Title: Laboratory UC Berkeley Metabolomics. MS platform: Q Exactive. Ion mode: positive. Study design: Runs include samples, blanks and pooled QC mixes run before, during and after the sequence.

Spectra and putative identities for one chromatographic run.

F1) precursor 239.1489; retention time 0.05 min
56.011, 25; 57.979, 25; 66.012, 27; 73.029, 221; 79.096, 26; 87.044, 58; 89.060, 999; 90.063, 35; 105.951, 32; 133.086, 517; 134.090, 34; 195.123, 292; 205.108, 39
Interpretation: The ion is C10H23O6+. May be an in-source fragment.
Peaks:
195.123: C8H19O5+ loss of C2H4O
133.086: C6H13O3+ loss of C4H10O3
89.060: C4H9O2+ loss of C6H14O4
87.044: C4H7O2+ loss of C6H16O4
73.029: C3H5O2+ loss of C7H18O4

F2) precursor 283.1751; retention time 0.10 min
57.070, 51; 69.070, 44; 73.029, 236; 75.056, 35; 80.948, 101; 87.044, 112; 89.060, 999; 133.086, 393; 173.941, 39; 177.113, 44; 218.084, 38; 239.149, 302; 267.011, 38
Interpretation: Level 3: C12H26O7 | [M+H]+ | Hexaethylene glycol or isomer | O(CCOCCO)CCOCCOCCOCCO.
Peaks:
239.149: C10H23O6+ loss of C2H4O
177.113: C8H17O4+ loss of C4H10O3
133.086: C6H13O3+ loss of C6H14O4
89.060: C4H9O2+ loss of C8H18O5
87.044: C4H7O2+ loss of C8H20O5

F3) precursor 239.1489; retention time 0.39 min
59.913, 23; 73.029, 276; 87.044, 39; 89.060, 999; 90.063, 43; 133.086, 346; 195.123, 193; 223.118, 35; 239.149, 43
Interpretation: The ion is C10H23O6+.
Peaks:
239.149: C10H23O6+ (precursor)
195.123: C8H19O5+ loss of C2H4O
133.086: C6H13O3+ loss of C4H10O3
89.060: C4H9O2+ loss of C6H14O4
73.029: C3H5O2+ loss of C7H18O4

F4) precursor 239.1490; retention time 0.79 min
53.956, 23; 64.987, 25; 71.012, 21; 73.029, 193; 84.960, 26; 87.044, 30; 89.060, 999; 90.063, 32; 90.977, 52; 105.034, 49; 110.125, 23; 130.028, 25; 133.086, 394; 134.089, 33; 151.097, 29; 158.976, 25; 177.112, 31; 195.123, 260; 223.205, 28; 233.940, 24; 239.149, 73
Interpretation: The ion is C10H23O6+. Class: Organooxygen compounds. May be an in-source fragment.
Peaks:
239.149: C10H23O6+ (precursor)
195.123: C8H19O5+ loss of C2H4O
133.086: C6H13O3+ loss of C4H10O3
105.034: C7H5O+ loss of C3H18O5
89.060: C4H9O2+ loss of C6H14O4
73.029: C3H5O2+ loss of C7H18O4

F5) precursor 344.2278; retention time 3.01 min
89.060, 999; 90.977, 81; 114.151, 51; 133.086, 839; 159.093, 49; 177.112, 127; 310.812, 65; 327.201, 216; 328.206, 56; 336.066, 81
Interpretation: Best structure, with high confidence: heptaethylene glycol, OCCOCCOCCOCCOCCOCCOCCO (C14H30O8, [M+NH4]+). Class: Organooxygen compounds.
Chance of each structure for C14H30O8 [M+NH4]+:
0.94 heptaethylene glycol, OCCOCCOCCOCCOCCOCCOCCO
0.06 none of these
Peaks:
327.201: C14H31O8+ loss of NH3
177.112: C8H17O4+ (piece *CCOCCOCCOCCO)
133.086: C6H13O3+ (piece *CCOCCOCCO)
89.060: C4H9O2+ (piece *CCOCCO)

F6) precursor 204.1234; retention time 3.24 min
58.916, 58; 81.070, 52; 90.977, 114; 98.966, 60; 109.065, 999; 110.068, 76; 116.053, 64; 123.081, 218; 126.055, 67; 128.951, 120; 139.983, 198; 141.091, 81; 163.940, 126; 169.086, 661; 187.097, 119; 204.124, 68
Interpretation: Likely formula C9H14O4 ([M+NH4]+, ion C9H18NO4+).
Chance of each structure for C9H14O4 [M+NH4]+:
0.35 1,1-Cyclopentanediacetic acid, O=C(O)CC1(CC(=O)O)CCCC1
0.65 none of these
Peaks:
204.124: C9H18NO4+ (precursor)
187.097: C9H15O4+ loss of NH3
169.086: C9H13O3+ loss of H2O + NH3
141.091: C8H13O2+ loss of CH5NO2
123.081: C8H11O+ loss of CH7NO3
109.065: C7H9O+ loss of C2H9NO3
81.070: C6H9+ loss of C3H9NO4

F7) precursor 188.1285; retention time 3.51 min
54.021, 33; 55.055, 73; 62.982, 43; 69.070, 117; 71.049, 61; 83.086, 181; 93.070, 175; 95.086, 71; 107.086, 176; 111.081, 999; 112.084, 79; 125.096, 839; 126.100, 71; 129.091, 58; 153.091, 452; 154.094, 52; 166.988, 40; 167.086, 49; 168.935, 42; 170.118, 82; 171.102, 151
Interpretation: The ion is C9H18NO3+.
Peaks:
171.102: C9H15O3+ loss of NH3
170.118: C9H16NO2+ loss of H2O
153.091: C9H13O2+ loss of H2O + NH3
129.091: C7H13O2+ loss of C2H5NO
125.096: C8H13O+ loss of CH5NO2
111.081: C7H11O+ loss of C2H7NO2
107.086: C8H11+ loss of CH7NO3
95.086: C7H11+ loss of C2H7NO3
93.070: C7H9+ loss of C2H9NO3
83.086: C6H11+ loss of C3H7NO3
71.049: C4H7O+ loss of C5H11NO2
69.070: C5H9+ loss of C4H9NO3
55.055: C4H7+ loss of C5H11NO3

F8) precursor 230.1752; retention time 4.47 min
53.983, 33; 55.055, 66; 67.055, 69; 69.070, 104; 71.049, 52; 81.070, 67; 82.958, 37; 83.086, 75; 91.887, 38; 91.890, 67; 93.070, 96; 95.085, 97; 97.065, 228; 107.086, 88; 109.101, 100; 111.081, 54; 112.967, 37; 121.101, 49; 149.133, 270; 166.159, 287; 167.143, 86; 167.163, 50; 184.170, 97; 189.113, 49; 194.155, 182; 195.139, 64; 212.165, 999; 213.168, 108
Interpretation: Likely formula C12H23NO3 ([M+H]+, ion C12H24NO3+).
Chance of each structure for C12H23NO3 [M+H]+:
0.21 12-amino-12-oxododecanoic acid, NC(=O)CCCCCCCCCCC(=O)O (in silico)
0.79 none of these
Peaks:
212.165: C12H22NO2+ loss of H2O
195.139: C12H19O2+ loss of H2O + NH3
194.155: C12H20NO+ loss of 2 H2O
184.170: C11H22NO+ loss of CH2O2
167.143: C11H19O+ loss of CH5NO2
166.159: C11H20N+ loss of CH2O2 + H2O
149.133: C11H17+ loss of CH7NO3
121.101: C9H13+ loss of C3H11NO3
111.081: C7H11O+ loss of C5H13NO2
109.101: C8H13+ loss of C4H11NO3
107.086: C8H11+ loss of C4H13NO3
97.065: C6H9O+ loss of C6H15NO2
95.085: C7H11+ loss of C5H13NO3
93.070: C7H9+ loss of C5H15NO3
83.086: C6H11+ loss of C6H13NO3
81.070: C6H9+ loss of C6H15NO3
71.049: C4H7O+ loss of C8H17NO2
69.070: C5H9+ loss of C7H15NO3
67.055: C5H7+ loss of C7H17NO3
55.055: C4H7+ loss of C8H17NO3

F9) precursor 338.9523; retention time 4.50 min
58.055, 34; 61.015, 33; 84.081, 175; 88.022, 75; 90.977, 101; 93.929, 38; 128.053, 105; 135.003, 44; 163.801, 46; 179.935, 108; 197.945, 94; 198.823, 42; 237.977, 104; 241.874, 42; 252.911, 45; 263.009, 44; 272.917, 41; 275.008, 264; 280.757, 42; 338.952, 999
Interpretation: Unassigned.

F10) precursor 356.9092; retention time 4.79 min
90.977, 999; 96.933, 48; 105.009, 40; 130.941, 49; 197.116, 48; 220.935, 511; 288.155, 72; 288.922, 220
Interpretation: No confident match or formula.

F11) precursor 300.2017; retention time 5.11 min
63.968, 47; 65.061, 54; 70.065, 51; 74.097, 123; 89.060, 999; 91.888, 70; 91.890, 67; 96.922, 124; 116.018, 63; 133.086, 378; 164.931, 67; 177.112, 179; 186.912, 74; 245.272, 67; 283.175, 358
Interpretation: Best structure, with high confidence: Hexaethylene glycol, OCCOCCOCCOCCOCCOCCO (C12H26O7, [M+NH4]+). Class: Organooxygen compounds.
Chance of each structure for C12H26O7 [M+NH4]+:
0.94 Hexaethylene glycol, OCCOCCOCCOCCOCCOCCO
0.06 none of these
Peaks:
283.175: C12H27O7+ loss of NH3
133.086: C6H13O3+ (piece *CCOCCOCCO)
89.060: C4H9O2+ (piece *CCOCCO)

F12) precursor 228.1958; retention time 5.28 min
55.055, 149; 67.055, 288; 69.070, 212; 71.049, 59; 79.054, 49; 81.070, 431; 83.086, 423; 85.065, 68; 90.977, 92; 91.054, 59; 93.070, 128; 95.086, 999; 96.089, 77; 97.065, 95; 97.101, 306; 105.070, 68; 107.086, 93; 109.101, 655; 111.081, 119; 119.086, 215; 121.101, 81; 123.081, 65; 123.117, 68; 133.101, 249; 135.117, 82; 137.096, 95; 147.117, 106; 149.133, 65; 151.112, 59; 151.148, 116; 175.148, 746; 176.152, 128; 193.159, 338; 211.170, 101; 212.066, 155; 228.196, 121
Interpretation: The ion is C13H26NO2+.
Peaks:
228.196: C13H26NO2+ (precursor)
211.170: C13H23O2+ loss of NH3
193.159: C13H21O+ loss of H2O + NH3
175.148: C13H19+ loss of 2 H2O + NH3
151.148: C11H19+ loss of C2H7NO2
151.112: C10H15O+ loss of C3H11NO
149.133: C11H17+ loss of C2H9NO2
147.117: C11H15+ loss of C2H11NO2
135.117: C10H15+ loss of C3H11NO2
133.101: C10H13+ loss of C3H13NO2
123.117: C9H15+ loss of C4H11NO2
123.081: C8H11O+ loss of C5H15NO
121.101: C9H13+ loss of C4H13NO2
119.086: C9H11+ loss of C4H15NO2
111.081: C7H11O+ loss of C6H15NO
109.101: C8H13+ loss of C5H13NO2
107.086: C8H11+ loss of C5H15NO2
105.070: C8H9+ loss of C5H17NO2
97.101: C7H13+ loss of C6H13NO2
97.065: C6H9O+ loss of C7H17NO
95.086: C7H11+ loss of C6H15NO2
93.070: C7H9+ loss of C6H17NO2
91.054: C7H7+ loss of C6H19NO2
85.065: C5H9O+ loss of C8H17NO
83.086: C6H11+ loss of C7H15NO2
81.070: C6H9+ loss of C7H17NO2
79.054: C6H7+ loss of C7H19NO2
71.049: C4H7O+ loss of C9H19NO
69.070: C5H9+ loss of C8H17NO2
67.055: C5H7+ loss of C8H19NO2
55.055: C4H7+ loss of C9H19NO2

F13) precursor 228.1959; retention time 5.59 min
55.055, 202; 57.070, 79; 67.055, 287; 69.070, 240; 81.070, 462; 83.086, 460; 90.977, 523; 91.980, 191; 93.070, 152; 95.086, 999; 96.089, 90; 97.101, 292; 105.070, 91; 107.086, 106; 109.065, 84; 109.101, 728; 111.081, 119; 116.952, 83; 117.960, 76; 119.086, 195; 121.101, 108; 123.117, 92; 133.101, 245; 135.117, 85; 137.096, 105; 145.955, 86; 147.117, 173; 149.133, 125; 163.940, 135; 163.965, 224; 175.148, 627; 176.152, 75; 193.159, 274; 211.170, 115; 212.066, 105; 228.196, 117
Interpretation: The ion is C13H26NO2+.
Peaks:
228.196: C13H26NO2+ (precursor)
211.170: C13H23O2+ loss of NH3
193.159: C13H21O+ loss of H2O + NH3
175.148: C13H19+ loss of 2 H2O + NH3
149.133: C11H17+ loss of C2H9NO2
147.117: C11H15+ loss of C2H11NO2
135.117: C10H15+ loss of C3H11NO2
133.101: C10H13+ loss of C3H13NO2
123.117: C9H15+ loss of C4H11NO2
121.101: C9H13+ loss of C4H13NO2
119.086: C9H11+ loss of C4H15NO2
111.081: C7H11O+ loss of C6H15NO
109.101: C8H13+ loss of C5H13NO2
109.065: C7H9O+ loss of C6H17NO
107.086: C8H11+ loss of C5H15NO2
105.070: C8H9+ loss of C5H17NO2
97.101: C7H13+ loss of C6H13NO2
95.086: C7H11+ loss of C6H15NO2
93.070: C7H9+ loss of C6H17NO2
83.086: C6H11+ loss of C7H15NO2
81.070: C6H9+ loss of C7H17NO2
69.070: C5H9+ loss of C8H17NO2
67.055: C5H7+ loss of C8H19NO2
57.070: C4H9+ loss of C9H17NO2
55.055: C4H7+ loss of C9H19NO2

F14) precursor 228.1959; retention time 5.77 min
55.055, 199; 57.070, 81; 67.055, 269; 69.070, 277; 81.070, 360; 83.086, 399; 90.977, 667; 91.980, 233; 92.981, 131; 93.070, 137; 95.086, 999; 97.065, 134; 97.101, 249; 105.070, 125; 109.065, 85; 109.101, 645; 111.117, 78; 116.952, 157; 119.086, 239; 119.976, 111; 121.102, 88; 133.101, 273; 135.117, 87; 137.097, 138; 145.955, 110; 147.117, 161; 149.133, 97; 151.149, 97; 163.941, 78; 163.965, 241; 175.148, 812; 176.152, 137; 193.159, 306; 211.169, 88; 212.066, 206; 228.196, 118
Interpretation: The ion is C13H26NO2+.
Peaks:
228.196: C13H26NO2+ (precursor)
211.169: C13H23O2+ loss of NH3
193.159: C13H21O+ loss of H2O + NH3
175.148: C13H19+ loss of 2 H2O + NH3
151.149: C11H19+ loss of C2H7NO2
149.133: C11H17+ loss of C2H9NO2
147.117: C11H15+ loss of C2H11NO2
135.117: C10H15+ loss of C3H11NO2
133.101: C10H13+ loss of C3H13NO2
121.102: C9H13+ loss of C4H13NO2
119.086: C9H11+ loss of C4H15NO2
111.117: C8H15+ loss of C5H11NO2
109.101: C8H13+ loss of C5H13NO2
109.065: C7H9O+ loss of C6H17NO
105.070: C8H9+ loss of C5H17NO2
97.101: C7H13+ loss of C6H13NO2
97.065: C6H9O+ loss of C7H17NO
95.086: C7H11+ loss of C6H15NO2
93.070: C7H9+ loss of C6H17NO2
83.086: C6H11+ loss of C7H15NO2
81.070: C6H9+ loss of C7H17NO2
69.070: C5H9+ loss of C8H17NO2
67.055: C5H7+ loss of C8H19NO2
57.070: C4H9+ loss of C9H17NO2
55.055: C4H7+ loss of C9H19NO2

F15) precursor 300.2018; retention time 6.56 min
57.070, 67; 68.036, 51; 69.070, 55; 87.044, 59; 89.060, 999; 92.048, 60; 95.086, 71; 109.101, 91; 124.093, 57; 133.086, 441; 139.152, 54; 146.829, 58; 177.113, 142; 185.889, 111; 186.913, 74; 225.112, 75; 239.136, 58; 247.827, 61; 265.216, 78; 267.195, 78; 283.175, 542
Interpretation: Best structure, with high confidence: Hexaethylene glycol, OCCOCCOCCOCCOCCOCCO (C12H26O7, [M+NH4]+).
Chance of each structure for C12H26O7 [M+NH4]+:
0.91 Hexaethylene glycol, OCCOCCOCCOCCOCCOCCO
0.09 none of these
Peaks:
283.175: C12H27O7+ loss of NH3
133.086: C6H13O3+ (piece *CCOCCOCCO)
109.101: C8H13+ loss of C4H17NO7
95.086: C7H11+
89.060: C4H9O2+ (piece *CCOCCO)
87.044: C4H7O2+
69.070: C5H9+
57.070: C4H9+

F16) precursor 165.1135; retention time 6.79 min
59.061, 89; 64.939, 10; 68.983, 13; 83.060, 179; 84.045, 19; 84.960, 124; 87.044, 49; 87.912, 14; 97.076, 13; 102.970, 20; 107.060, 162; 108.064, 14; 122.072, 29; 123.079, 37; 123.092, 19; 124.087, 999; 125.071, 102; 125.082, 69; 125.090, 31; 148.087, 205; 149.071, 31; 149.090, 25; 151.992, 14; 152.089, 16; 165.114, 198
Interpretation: The ion is C8H13N4+.
Peaks:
165.114: C8H13N4+ (precursor)
148.087: C8H10N3+ loss of NH3
125.082: C5H9N4+ loss of C3H4
124.087: C6H10N3+ loss of C2H3N
107.060: C6H7N2+ loss of C2H6N2
83.060: C4H7N2+ loss of C4H6N2
59.061: C2H7N2+ loss of C6H6N2

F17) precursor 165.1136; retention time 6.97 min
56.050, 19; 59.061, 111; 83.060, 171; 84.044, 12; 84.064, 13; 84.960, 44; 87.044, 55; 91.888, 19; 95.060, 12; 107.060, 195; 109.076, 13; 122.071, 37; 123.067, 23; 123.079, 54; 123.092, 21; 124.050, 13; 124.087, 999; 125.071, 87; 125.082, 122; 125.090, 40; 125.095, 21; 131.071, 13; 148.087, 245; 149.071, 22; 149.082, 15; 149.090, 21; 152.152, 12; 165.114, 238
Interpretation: The ion is C8H13N4+.
Peaks:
165.114: C8H13N4+ (precursor)
148.087: C8H10N3+ loss of NH3
125.082: C5H9N4+ loss of C3H4
124.087: C6H10N3+ loss of C2H3N
107.060: C6H7N2+ loss of C2H6N2
83.060: C4H7N2+ loss of C4H6N2
59.061: C2H7N2+ loss of C6H6N2

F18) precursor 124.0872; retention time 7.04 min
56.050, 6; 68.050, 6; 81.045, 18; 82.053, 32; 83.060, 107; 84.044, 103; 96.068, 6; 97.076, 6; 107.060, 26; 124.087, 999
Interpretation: The ion is C6H10N3+.
Peaks:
124.087: C6H10N3+ (precursor)
107.060: C6H7N2+ loss of NH3
97.076: C5H9N2+ loss of HCN
83.060: C4H7N2+ loss of C2H3N
81.045: C4H5N2+ loss of C2H5N
68.050: C4H6N+ loss of C2H4N2
56.050: C3H6N+ loss of C3H4N2
